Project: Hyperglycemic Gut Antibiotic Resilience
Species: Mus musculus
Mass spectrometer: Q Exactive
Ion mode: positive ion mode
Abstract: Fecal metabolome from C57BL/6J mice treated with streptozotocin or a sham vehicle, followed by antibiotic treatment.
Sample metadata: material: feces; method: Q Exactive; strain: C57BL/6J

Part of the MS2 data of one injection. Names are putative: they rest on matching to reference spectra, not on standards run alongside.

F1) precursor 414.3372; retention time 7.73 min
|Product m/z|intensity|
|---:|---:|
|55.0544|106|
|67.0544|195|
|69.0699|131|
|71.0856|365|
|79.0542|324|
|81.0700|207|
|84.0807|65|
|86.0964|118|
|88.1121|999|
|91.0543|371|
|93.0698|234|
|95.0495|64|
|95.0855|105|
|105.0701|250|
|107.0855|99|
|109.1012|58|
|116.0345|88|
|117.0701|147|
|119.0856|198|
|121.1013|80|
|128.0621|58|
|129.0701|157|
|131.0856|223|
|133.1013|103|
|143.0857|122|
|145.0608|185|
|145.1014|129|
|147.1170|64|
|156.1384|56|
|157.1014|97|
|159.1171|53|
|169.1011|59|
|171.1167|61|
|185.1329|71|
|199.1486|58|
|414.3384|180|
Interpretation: Ion formula C27H44NO2+; adduct and structure open. Estimated probability 0.99.
Peaks: 55.0544 = C4H7+; 67.0544 = C5H7+; 69.0699 = C5H9+; 71.0856 = C5H11+; 79.0542 = C6H7+; 81.0700 = C6H9+; 84.0807 = C5H10N+; 86.0964 = C5H12N+; 88.1121 = C5H14N+; 91.0543 = C7H7+; 93.0698 = C7H9+; 95.0495 = C6H7O+; 95.0855 = C7H11+; 105.0701 = C8H9+; 107.0855 = C8H11+; 109.1012 = C8H13+; 117.0701 = C9H9+; 119.0856 = C9H11+; 121.1013 = C9H13+; 129.0701 = C10H9+; 131.0856 = C10H11+; 133.1013 = C10H13+; 143.0857 = C11H11+; 145.1014 = C11H13+; 147.1170 = C11H15+; 156.1384 = C9H18NO+; 157.1014 = C12H13+; 159.1171 = C12H15+; 169.1011 = C13H13+; 171.1167 = C13H15+; 185.1329 = C14H17+; 199.1486 = C15H19+; 414.3384 = C27H44NO2+ precursor

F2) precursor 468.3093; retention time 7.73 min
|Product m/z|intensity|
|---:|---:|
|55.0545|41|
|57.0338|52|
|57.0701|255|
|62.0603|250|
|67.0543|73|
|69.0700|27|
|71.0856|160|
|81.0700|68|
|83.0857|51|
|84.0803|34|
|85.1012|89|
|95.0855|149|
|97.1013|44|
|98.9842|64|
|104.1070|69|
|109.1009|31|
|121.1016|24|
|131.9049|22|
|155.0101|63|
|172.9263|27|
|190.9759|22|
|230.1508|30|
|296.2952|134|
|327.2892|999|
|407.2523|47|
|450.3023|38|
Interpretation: Lipid: LPE 17:0 (C22H46NO7P, [M+H]+). Branching and the place of the chain on the backbone are not determined.
Peaks: 55.0545 = C4H7+; 57.0338 = C3H5O+; 57.0701 = C4H9+; 62.0603 = C2H8NO+; 67.0543 = C5H7+; 71.0856 = C5H11+; 81.0700 = C6H9+; 83.0857 = C6H11+; 85.1012 = C6H13+; 95.0855 = C7H11+; 97.1013 = C7H13+; 98.9842 = H4O4P+; 155.0101 = C3H8O5P+; 296.2952 = C19H38NO+; 327.2892 = C20H39O3+

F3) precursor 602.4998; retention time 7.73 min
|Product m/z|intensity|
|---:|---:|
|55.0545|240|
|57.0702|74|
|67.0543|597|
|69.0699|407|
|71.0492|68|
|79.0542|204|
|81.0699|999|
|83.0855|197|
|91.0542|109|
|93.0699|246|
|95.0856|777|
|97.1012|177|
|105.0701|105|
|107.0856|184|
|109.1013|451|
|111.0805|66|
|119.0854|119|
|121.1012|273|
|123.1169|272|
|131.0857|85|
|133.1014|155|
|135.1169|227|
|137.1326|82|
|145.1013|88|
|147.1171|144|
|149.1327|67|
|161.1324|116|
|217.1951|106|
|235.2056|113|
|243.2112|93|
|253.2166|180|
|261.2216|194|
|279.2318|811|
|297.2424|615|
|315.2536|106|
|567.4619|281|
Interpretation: Ion formula C34H68NO7+; adduct and structure open. Estimated probability 0.94.
Peaks: 55.0545 = C4H7+; 57.0702 = C4H9+; 67.0543 = C5H7+; 69.0699 = C5H9+; 71.0492 = C4H7O+; 79.0542 = C6H7+; 81.0699 = C6H9+; 83.0855 = C6H11+; 91.0542 = C7H7+; 93.0699 = C7H9+; 95.0856 = C7H11+; 97.1012 = C7H13+; 105.0701 = C8H9+; 107.0856 = C8H11+; 109.1013 = C8H13+; 111.0805 = C7H11O+; 119.0854 = C9H11+; 121.1012 = C9H13+; 123.1169 = C9H15+; 131.0857 = C10H11+; 133.1014 = C10H13+; 135.1169 = C10H15+; 137.1326 = C10H17+; 145.1013 = C11H13+; 147.1171 = C11H15+; 149.1327 = C11H17+; 161.1324 = C12H17+; 217.1951 = C16H25+; 235.2056 = C16H27O+; 243.2112 = C18H27+; 253.2166 = C16H29O2+; 261.2216 = C18H29O+; 279.2318 = C18H31O2+; 297.2424 = C18H33O3+; 315.2536 = C18H35O4+; 567.4619 = C34H63O6+ (loss of H2O + NH3)

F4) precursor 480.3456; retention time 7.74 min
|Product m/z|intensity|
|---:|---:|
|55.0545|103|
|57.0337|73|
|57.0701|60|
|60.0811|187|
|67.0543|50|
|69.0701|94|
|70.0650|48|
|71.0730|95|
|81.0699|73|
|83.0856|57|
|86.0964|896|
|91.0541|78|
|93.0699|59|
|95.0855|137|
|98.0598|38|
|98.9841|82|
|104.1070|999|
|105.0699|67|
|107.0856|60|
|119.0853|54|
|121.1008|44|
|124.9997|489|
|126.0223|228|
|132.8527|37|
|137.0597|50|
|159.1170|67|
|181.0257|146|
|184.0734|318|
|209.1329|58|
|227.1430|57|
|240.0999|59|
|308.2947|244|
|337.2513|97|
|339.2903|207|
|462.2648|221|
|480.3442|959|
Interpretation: C24H51NO6P+; most likely C24H50NO6P as [M+H]+. No structure assigned. Estimated probability 0.88.
Peaks: 55.0545 = C4H7+; 57.0337 = C3H5O+; 57.0701 = C4H9+; 60.0811 = C3H10N+; 67.0543 = C5H7+; 69.0701 = C5H9+; 70.0650 = C4H8N+; 81.0699 = C6H9+; 83.0856 = C6H11+; 86.0964 = C5H12N+; 91.0541 = C7H7+; 93.0699 = C7H9+; 95.0855 = C7H11+; 98.9841 = H4O4P+; 104.1070 = C5H14NO+; 105.0699 = C8H9+; 107.0856 = C8H11+; 119.0853 = C9H11+; 121.1008 = C9H13+; 124.9997 = C2H6O4P+; 137.0597 = C8H9O2+; 159.1170 = C12H15+; 181.0257 = C5H10O5P+; 184.0734 = C5H15NO4P+; 209.1329 = C16H17+; 227.1430 = C16H19O+; 240.0999 = C8H19NO5P+; 308.2947 = C20H38NO+; 337.2513 = C17H38O4P+; 339.2903 = C21H39O3+; 480.3442 = C24H51NO6P+ precursor

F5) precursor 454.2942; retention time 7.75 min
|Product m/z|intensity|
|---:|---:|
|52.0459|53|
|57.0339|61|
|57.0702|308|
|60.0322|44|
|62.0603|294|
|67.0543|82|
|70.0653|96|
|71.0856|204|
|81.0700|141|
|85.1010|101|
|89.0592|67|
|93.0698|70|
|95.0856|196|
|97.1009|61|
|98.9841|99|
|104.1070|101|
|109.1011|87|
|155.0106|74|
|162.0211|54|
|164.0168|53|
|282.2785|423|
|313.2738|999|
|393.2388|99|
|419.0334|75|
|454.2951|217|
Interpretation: LPE 16:0, C21H44NO7P, [M+H]+; lysophosphatidylethanolamine by its class-specific fragments.
Peaks: 57.0339 = C3H5O+; 57.0702 = C4H9+; 62.0603 = C2H8NO+; 67.0543 = C5H7+; 70.0653 = C4H8N+; 71.0856 = C5H11+; 81.0700 = C6H9+; 85.1010 = C6H13+; 89.0592 = C4H9O2+; 93.0698 = C7H9+; 95.0856 = C7H11+; 97.1009 = C7H13+; 98.9841 = H4O4P+; 109.1011 = C8H13+; 155.0106 = C3H8O5P+; 282.2785 = C18H36NO+; 313.2738 = C19H37O3+; 393.2388 = C19H38O6P+ (loss of C2H7NO); 454.2951 = C21H45NO7P+ precursor

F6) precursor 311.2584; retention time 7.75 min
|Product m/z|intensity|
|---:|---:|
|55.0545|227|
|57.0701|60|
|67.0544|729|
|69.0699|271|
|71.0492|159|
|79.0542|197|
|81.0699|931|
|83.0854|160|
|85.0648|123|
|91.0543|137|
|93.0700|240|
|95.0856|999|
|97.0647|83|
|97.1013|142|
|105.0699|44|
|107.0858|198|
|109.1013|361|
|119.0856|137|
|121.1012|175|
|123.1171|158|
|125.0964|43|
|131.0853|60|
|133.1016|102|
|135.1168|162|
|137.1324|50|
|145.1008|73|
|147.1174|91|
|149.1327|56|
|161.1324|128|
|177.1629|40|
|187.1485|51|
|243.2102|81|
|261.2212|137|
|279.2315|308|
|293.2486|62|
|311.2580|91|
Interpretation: Ion formula C19H35O3+; adduct and structure open. Estimated probability 1.00.
Peaks: 55.0545 = C4H7+; 57.0701 = C4H9+; 67.0544 = C5H7+; 69.0699 = C5H9+; 71.0492 = C4H7O+; 79.0542 = C6H7+; 81.0699 = C6H9+; 83.0854 = C6H11+; 85.0648 = C5H9O+; 91.0543 = C7H7+; 93.0700 = C7H9+; 95.0856 = C7H11+; 97.0647 = C6H9O+; 97.1013 = C7H13+; 105.0699 = C8H9+; 107.0858 = C8H11+; 109.1013 = C8H13+; 119.0856 = C9H11+; 121.1012 = C9H13+; 123.1171 = C9H15+; 125.0964 = C8H13O+; 131.0853 = C10H11+; 133.1016 = C10H13+; 135.1168 = C10H15+; 137.1324 = C10H17+; 145.1008 = C11H13+; 147.1174 = C11H15+; 149.1327 = C11H17+; 161.1324 = C12H17+; 243.2102 = C18H27+ (loss of CH8O3); 261.2212 = C18H29O+ (loss of CH6O2); 279.2315 = C18H31O2+ (loss of CH4O); 293.2486 = C19H33O2+ (loss of H2O); 311.2580 = C19H35O3+ precursor

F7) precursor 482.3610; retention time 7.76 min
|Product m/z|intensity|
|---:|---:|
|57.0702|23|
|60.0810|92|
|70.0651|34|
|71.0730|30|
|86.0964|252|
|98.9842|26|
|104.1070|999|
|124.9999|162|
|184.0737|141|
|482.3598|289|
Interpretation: LPC O-16:0, C24H52NO6P, [M+H]+ (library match).
Peaks: 57.0702 = C4H9+; 60.0810 = C3H10N+; 86.0964 = C5H12N+; 104.1070 = C5H14NO+; 124.9999 = C2H6O4P+; 184.0737 = C5H15NO4P+; 482.3598 = C24H53NO6P+ precursor

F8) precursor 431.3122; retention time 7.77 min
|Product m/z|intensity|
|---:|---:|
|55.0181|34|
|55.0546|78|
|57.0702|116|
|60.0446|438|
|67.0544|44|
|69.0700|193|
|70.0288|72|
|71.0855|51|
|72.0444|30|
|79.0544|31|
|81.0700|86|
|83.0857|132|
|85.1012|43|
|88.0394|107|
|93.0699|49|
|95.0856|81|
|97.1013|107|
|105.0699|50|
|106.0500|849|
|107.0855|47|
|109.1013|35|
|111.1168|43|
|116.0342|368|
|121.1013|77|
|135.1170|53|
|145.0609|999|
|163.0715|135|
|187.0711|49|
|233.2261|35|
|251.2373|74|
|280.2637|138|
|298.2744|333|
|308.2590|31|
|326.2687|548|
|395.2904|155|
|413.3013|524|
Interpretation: C22H43N2O6+; most likely C22H42N2O6 as [M+H]+. No structure assigned. Estimated probability 0.98.
Peaks: 55.0546 = C4H7+; 57.0702 = C4H9+; 60.0446 = C2H6NO+; 67.0544 = C5H7+; 69.0700 = C5H9+; 70.0288 = C3H4NO+; 71.0855 = C5H11+; 81.0700 = C6H9+; 83.0857 = C6H11+; 85.1012 = C6H13+; 88.0394 = C3H6NO2+; 93.0699 = C7H9+; 95.0856 = C7H11+; 97.1013 = C7H13+; 105.0699 = C8H9+; 106.0500 = C3H8NO3+; 107.0855 = C8H11+; 111.1168 = C8H15+; 116.0342 = C4H6NO3+; 121.1013 = C9H13+; 135.1170 = C10H15+; 145.0609 = C5H9N2O3+; 163.0715 = C5H11N2O4+; 187.0711 = C7H11N2O4+; 251.2373 = C17H31O+; 280.2637 = C18H34NO+; 298.2744 = C18H36NO2+; 326.2687 = C19H36NO3+; 395.2904 = C22H39N2O4+ (loss of 2 H2O); 413.3013 = C22H41N2O5+ (loss of H2O)
Candidates for C22H42N2O6 [M+H]+, with the chance of each: N-3-hydroxy-13-methyl-hexadecanoyl glycyl-serine, CC(C)CCCCCCCCCCCC(O)CC(=O)NCC(=O)NC(CO)C(=O)O: 30%; CCCCCCCCCCCCCCC(O)CC(=O)NCC(=O)NC(CO)C(=O)O (in silico): 3%; CCCC(C)CCCCCCCCCC(O)CC(=O)NCC(=O)NC(CO)C(=O)O: 3%; not listed: 64%

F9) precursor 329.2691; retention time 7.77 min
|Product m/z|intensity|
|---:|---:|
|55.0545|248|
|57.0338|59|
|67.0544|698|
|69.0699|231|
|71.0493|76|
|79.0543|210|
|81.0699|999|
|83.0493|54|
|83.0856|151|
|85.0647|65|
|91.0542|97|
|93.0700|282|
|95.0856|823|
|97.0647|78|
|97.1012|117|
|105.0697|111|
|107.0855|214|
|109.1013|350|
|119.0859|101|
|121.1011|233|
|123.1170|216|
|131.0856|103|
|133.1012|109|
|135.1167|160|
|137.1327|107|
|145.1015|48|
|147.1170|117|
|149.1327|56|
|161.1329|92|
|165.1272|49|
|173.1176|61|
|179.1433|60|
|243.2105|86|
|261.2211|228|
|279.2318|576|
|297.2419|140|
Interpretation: C19H37O4+; most likely C19H36O4 as [M+H]+. No structure assigned. Estimated probability 0.87.
Peaks: 55.0545 = C4H7+; 57.0338 = C3H5O+; 67.0544 = C5H7+; 69.0699 = C5H9+; 71.0493 = C4H7O+; 79.0543 = C6H7+; 81.0699 = C6H9+; 83.0493 = C5H7O+; 83.0856 = C6H11+; 85.0647 = C5H9O+; 91.0542 = C7H7+; 93.0700 = C7H9+; 95.0856 = C7H11+; 97.0647 = C6H9O+; 97.1012 = C7H13+; 105.0697 = C8H9+; 107.0855 = C8H11+; 109.1013 = C8H13+; 119.0859 = C9H11+; 121.1011 = C9H13+; 123.1170 = C9H15+; 131.0856 = C10H11+; 133.1012 = C10H13+; 135.1167 = C10H15+; 137.1327 = C10H17+; 145.1015 = C11H13+; 147.1170 = C11H15+; 149.1327 = C11H17+; 161.1329 = C12H17+; 165.1272 = C11H17O+; 173.1176 = C9H17O3+; 179.1433 = C12H19O+; 243.2105 = C18H27+ (loss of CH10O4); 261.2211 = C18H29O+ (loss of CH8O3); 279.2318 = C18H31O2+ (loss of CH6O2); 297.2419 = C18H33O3+ (loss of CH4O)

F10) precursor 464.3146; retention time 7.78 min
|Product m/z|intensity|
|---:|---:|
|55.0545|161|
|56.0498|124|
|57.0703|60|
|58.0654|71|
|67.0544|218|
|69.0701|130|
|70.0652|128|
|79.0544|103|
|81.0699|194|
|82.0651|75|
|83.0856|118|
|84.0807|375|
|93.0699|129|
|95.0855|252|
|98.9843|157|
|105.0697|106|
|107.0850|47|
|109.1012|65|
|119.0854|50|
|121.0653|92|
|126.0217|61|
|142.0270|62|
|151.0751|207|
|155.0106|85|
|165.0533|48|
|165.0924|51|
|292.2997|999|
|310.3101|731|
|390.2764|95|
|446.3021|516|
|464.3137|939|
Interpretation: C23H47NO6P+; most likely C23H46NO6P as [M+H]+. No structure assigned. Estimated probability 0.95.
Peaks: 55.0545 = C4H7+; 56.0498 = C3H6N+; 57.0703 = C4H9+; 58.0654 = C3H8N+; 67.0544 = C5H7+; 69.0701 = C5H9+; 70.0652 = C4H8N+; 79.0544 = C6H7+; 81.0699 = C6H9+; 82.0651 = C5H8N+; 83.0856 = C6H11+; 84.0807 = C5H10N+; 93.0699 = C7H9+; 95.0855 = C7H11+; 98.9843 = H4O4P+; 105.0697 = C8H9+; 107.0850 = C8H11+; 109.1012 = C8H13+; 119.0854 = C9H11+; 121.0653 = C8H9O+; 142.0270 = C2H9NO4P+; 151.0751 = C9H11O2+; 155.0106 = C3H8O5P+; 292.2997 = C20H38N+; 310.3101 = C20H40NO+; 390.2764 = C20H41NO4P+ (loss of C3H6O2); 446.3021 = C23H45NO5P+ (loss of H2O); 464.3137 = C23H47NO6P+ precursor
Candidates for C23H46NO6P [M+H]+, with the chance of each: CCCCCC=CCC=CCCCCCCCCNCCOP(=O)(O)OCC(O)CO (in silico): 13%; not listed: 87%

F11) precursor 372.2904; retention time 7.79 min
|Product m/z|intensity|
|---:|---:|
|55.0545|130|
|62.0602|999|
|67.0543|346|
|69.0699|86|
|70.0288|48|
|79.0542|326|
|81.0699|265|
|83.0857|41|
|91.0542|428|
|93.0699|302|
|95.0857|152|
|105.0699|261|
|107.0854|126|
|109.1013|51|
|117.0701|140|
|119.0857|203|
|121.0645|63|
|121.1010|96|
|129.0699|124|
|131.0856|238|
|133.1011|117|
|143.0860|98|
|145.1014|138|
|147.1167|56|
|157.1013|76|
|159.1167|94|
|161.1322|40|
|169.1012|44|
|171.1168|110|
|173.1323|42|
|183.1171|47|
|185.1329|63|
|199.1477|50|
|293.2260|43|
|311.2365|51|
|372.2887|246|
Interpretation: Level 3: NAE 22:6 | C24H37NO2 | [M+H]+.
Peaks: 55.0545 = C4H7+; 62.0602 = C2H8NO+; 67.0543 = C5H7+; 69.0699 = C5H9+; 70.0288 = C3H4NO+; 79.0542 = C6H7+; 81.0699 = C6H9+; 83.0857 = C6H11+; 91.0542 = C7H7+; 93.0699 = C7H9+; 95.0857 = C7H11+; 105.0699 = C8H9+; 107.0854 = C8H11+; 109.1013 = C8H13+; 117.0701 = C9H9+; 119.0857 = C9H11+; 121.0645 = C8H9O+; 121.1010 = C9H13+; 129.0699 = C10H9+; 131.0856 = C10H11+; 133.1011 = C10H13+; 143.0860 = C11H11+; 145.1014 = C11H13+; 147.1167 = C11H15+; 157.1013 = C12H13+; 159.1167 = C12H15+; 161.1322 = C12H17+; 169.1012 = C13H13+; 171.1168 = C13H15+; 173.1323 = C13H17+; 183.1171 = C14H15+; 185.1329 = C14H17+; 199.1477 = C15H19+; 293.2260 = C22H29+ (loss of C2H9NO2); 311.2365 = C22H31O+ (loss of C2H7NO); 372.2887 = C24H38NO2+ precursor

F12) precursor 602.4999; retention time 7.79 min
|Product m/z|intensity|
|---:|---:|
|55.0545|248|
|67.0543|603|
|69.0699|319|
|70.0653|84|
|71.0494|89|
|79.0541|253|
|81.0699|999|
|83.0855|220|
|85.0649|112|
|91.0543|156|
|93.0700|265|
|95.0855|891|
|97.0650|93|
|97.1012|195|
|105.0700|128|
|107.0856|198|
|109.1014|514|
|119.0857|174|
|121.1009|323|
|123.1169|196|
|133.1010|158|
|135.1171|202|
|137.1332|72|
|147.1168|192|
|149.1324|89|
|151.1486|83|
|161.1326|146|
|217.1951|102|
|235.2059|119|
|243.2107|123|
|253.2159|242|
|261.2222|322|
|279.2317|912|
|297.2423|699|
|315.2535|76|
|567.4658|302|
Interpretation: Ion formula C34H68NO7+; adduct and structure open. Estimated probability 0.94.
Peaks: 55.0545 = C4H7+; 67.0543 = C5H7+; 69.0699 = C5H9+; 71.0494 = C4H7O+; 79.0541 = C6H7+; 81.0699 = C6H9+; 83.0855 = C6H11+; 85.0649 = C5H9O+; 91.0543 = C7H7+; 93.0700 = C7H9+; 95.0855 = C7H11+; 97.0650 = C6H9O+; 97.1012 = C7H13+; 105.0700 = C8H9+; 107.0856 = C8H11+; 109.1014 = C8H13+; 119.0857 = C9H11+; 121.1009 = C9H13+; 123.1169 = C9H15+; 133.1010 = C10H13+; 135.1171 = C10H15+; 137.1332 = C10H17+; 147.1168 = C11H15+; 149.1324 = C11H17+; 151.1486 = C11H19+; 161.1326 = C12H17+; 217.1951 = C16H25+; 235.2059 = C16H27O+; 243.2107 = C18H27+; 253.2159 = C16H29O2+; 261.2222 = C18H29O+; 279.2317 = C18H31O2+; 297.2423 = C18H33O3+; 315.2535 = C18H35O4+

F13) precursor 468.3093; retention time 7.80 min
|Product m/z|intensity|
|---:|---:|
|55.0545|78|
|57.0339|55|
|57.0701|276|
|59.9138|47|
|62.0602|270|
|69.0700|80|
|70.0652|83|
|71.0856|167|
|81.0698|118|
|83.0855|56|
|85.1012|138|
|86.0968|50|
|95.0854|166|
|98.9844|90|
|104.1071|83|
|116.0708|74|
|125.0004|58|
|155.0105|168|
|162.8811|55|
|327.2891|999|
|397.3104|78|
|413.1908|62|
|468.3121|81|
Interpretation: lysophosphatidylethanolamine; LPE 17:0; C22H46NO7P; [M+H]+. Branching and the place of the chain on the backbone are not determined.
Peaks: 55.0545 = C4H7+; 57.0339 = C3H5O+; 57.0701 = C4H9+; 62.0602 = C2H8NO+; 69.0700 = C5H9+; 70.0652 = C4H8N+; 71.0856 = C5H11+; 81.0698 = C6H9+; 83.0855 = C6H11+; 85.1012 = C6H13+; 95.0854 = C7H11+; 98.9844 = H4O4P+; 116.0708 = C5H10NO2+; 155.0105 = C3H8O5P+; 327.2891 = C20H39O3+; 468.3121 = C22H47NO7P+ precursor

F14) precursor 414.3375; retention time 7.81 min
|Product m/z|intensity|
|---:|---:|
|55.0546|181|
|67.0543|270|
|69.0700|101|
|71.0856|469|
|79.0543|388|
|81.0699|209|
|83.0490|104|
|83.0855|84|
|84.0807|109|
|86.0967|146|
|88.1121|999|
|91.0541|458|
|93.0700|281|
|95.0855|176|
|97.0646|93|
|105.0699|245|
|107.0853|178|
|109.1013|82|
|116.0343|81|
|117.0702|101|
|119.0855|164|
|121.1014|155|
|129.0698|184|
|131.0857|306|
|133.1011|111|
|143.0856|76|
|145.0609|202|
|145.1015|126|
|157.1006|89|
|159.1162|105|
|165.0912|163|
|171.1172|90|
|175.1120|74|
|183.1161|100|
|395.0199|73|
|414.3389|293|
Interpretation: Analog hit: *NCCCCC with * = one 22:5 acyl chain | [M+H]+ | delta +13.9793 | +O -H2. Likely C27H43NO2, observed as [M+H]+. Probably CH2 oxidized to a carbonyl; the site is not known. Treat the relationship as a lead only.
Peaks: 55.0546 = C4H7+; 67.0543 = C5H7+; 69.0700 = C5H9+; 71.0856 = C5H11+; 79.0543 = C6H7+; 81.0699 = C6H9+; 83.0490 = C5H7O+; 83.0855 = C6H11+; 86.0967 = C5H12N+; 88.1121 = C5H14N+; 91.0541 = C7H7+; 93.0700 = C7H9+; 95.0855 = C7H11+; 97.0646 = C6H9O+; 105.0699 = C8H9+; 107.0853 = C8H11+; 109.1013 = C8H13+; 117.0702 = C9H9+; 119.0855 = C9H11+; 121.1014 = C9H13+; 129.0698 = C10H9+; 131.0857 = C10H11+; 133.1011 = C10H13+; 143.0856 = C11H11+; 145.1015 = C11H13+; 157.1006 = C12H13+; 159.1162 = C12H15+; 171.1172 = C13H15+; 175.1120 = C12H15O+; 183.1161 = C14H15+; 414.3389 = C27H44NO2+ precursor

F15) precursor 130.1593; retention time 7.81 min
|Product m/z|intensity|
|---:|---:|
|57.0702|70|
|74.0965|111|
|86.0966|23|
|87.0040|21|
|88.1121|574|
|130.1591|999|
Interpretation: Ion formula C8H20N+; adduct and structure open. Estimated probability 1.00.
Peaks: 57.0702 = C4H9+ (loss of C4H11N); 74.0965 = C4H12N+ (loss of C4H8); 88.1121 = C5H14N+ (loss of C3H6); 130.1591 = C8H20N+ precursor

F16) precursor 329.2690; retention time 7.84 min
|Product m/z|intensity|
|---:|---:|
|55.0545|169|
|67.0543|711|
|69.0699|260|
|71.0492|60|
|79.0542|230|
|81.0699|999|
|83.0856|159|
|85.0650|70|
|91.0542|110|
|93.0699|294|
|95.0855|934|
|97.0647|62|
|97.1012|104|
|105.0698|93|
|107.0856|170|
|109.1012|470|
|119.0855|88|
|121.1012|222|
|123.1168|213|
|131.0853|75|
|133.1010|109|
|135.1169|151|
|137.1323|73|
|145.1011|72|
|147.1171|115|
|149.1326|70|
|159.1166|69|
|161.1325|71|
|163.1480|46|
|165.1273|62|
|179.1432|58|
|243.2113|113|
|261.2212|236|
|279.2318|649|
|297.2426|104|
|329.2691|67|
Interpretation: C19H37O4+; most likely C19H36O4 as [M+H]+. No structure assigned. Estimated probability 0.87.
Peaks: 55.0545 = C4H7+; 67.0543 = C5H7+; 69.0699 = C5H9+; 71.0492 = C4H7O+; 79.0542 = C6H7+; 81.0699 = C6H9+; 83.0856 = C6H11+; 85.0650 = C5H9O+; 91.0542 = C7H7+; 93.0699 = C7H9+; 95.0855 = C7H11+; 97.0647 = C6H9O+; 97.1012 = C7H13+; 105.0698 = C8H9+; 107.0856 = C8H11+; 109.1012 = C8H13+; 119.0855 = C9H11+; 121.1012 = C9H13+; 123.1168 = C9H15+; 131.0853 = C10H11+; 133.1010 = C10H13+; 135.1169 = C10H15+; 137.1323 = C10H17+; 145.1011 = C11H13+; 147.1171 = C11H15+; 149.1326 = C11H17+; 159.1166 = C12H15+; 161.1325 = C12H17+; 163.1480 = C12H19+; 165.1273 = C11H17O+; 179.1432 = C12H19O+; 243.2113 = C18H27+ (loss of CH10O4); 261.2212 = C18H29O+ (loss of CH8O3); 279.2318 = C18H31O2+ (loss of CH6O2); 297.2426 = C18H33O3+ (loss of CH4O); 329.2691 = C19H37O4+ precursor

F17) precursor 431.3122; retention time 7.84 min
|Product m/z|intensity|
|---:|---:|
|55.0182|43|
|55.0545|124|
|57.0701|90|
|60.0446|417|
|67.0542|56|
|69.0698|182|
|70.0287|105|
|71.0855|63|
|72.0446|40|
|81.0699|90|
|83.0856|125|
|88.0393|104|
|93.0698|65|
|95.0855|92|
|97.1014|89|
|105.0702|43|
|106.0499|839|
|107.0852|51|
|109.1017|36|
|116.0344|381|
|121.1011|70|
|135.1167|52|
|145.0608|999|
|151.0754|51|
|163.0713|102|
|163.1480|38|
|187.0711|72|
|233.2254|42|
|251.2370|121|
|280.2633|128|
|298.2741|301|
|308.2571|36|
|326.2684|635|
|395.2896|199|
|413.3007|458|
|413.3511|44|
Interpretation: C22H43N2O6+; most likely C22H42N2O6 as [M+H]+. No structure assigned. Estimated probability 0.98.
Peaks: 55.0182 = C3H3O+; 55.0545 = C4H7+; 57.0701 = C4H9+; 60.0446 = C2H6NO+; 67.0542 = C5H7+; 69.0698 = C5H9+; 70.0287 = C3H4NO+; 71.0855 = C5H11+; 81.0699 = C6H9+; 83.0856 = C6H11+; 88.0393 = C3H6NO2+; 93.0698 = C7H9+; 95.0855 = C7H11+; 97.1014 = C7H13+; 105.0702 = C8H9+; 106.0499 = C3H8NO3+; 107.0852 = C8H11+; 116.0344 = C4H6NO3+; 121.1011 = C9H13+; 135.1167 = C10H15+; 145.0608 = C5H9N2O3+; 151.0754 = C9H11O2+; 163.0713 = C5H11N2O4+; 187.0711 = C7H11N2O4+; 251.2370 = C17H31O+; 280.2633 = C18H34NO+; 298.2741 = C18H36NO2+; 326.2684 = C19H36NO3+; 395.2896 = C22H39N2O4+ (loss of 2 H2O); 413.3007 = C22H41N2O5+ (loss of H2O)
Candidates for C22H42N2O6 [M+H]+, with the chance of each: N-3-hydroxy-13-methyl-hexadecanoyl glycyl-serine, CC(C)CCCCCCCCCCCC(O)CC(=O)NCC(=O)NC(CO)C(=O)O: 30%; CCCCCCCCCCCCCCC(O)CC(=O)NCC(=O)NC(CO)C(=O)O (in silico): 3%; CCCC(C)CCCCCCCCCC(O)CC(=O)NCC(=O)NC(CO)C(=O)O: 3%; not listed: 64%

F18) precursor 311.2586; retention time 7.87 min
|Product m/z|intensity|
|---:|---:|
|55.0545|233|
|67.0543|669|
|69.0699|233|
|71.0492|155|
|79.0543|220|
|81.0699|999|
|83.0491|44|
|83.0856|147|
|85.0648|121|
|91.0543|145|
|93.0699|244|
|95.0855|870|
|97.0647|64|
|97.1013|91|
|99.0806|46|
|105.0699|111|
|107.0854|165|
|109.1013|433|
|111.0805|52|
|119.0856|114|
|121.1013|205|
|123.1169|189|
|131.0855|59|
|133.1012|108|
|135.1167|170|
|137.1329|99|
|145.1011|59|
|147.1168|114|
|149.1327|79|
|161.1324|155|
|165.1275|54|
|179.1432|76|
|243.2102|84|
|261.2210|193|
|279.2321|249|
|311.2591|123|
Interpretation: Ion formula C19H35O3+; adduct and structure open. Estimated probability 1.00.
Peaks: 55.0545 = C4H7+; 67.0543 = C5H7+; 69.0699 = C5H9+; 71.0492 = C4H7O+; 79.0543 = C6H7+; 81.0699 = C6H9+; 83.0491 = C5H7O+; 83.0856 = C6H11+; 85.0648 = C5H9O+; 91.0543 = C7H7+; 93.0699 = C7H9+; 95.0855 = C7H11+; 97.0647 = C6H9O+; 97.1013 = C7H13+; 99.0806 = C6H11O+; 105.0699 = C8H9+; 107.0854 = C8H11+; 109.1013 = C8H13+; 111.0805 = C7H11O+; 119.0856 = C9H11+; 121.1013 = C9H13+; 123.1169 = C9H15+; 131.0855 = C10H11+; 133.1012 = C10H13+; 135.1167 = C10H15+; 137.1329 = C10H17+; 145.1011 = C11H13+; 147.1168 = C11H15+; 149.1327 = C11H17+; 161.1324 = C12H17+; 165.1275 = C11H17O+; 179.1432 = C12H19O+; 243.2102 = C18H27+ (loss of CH8O3); 261.2210 = C18H29O+ (loss of CH6O2); 279.2321 = C18H31O2+ (loss of CH4O); 311.2591 = C19H35O3+ precursor
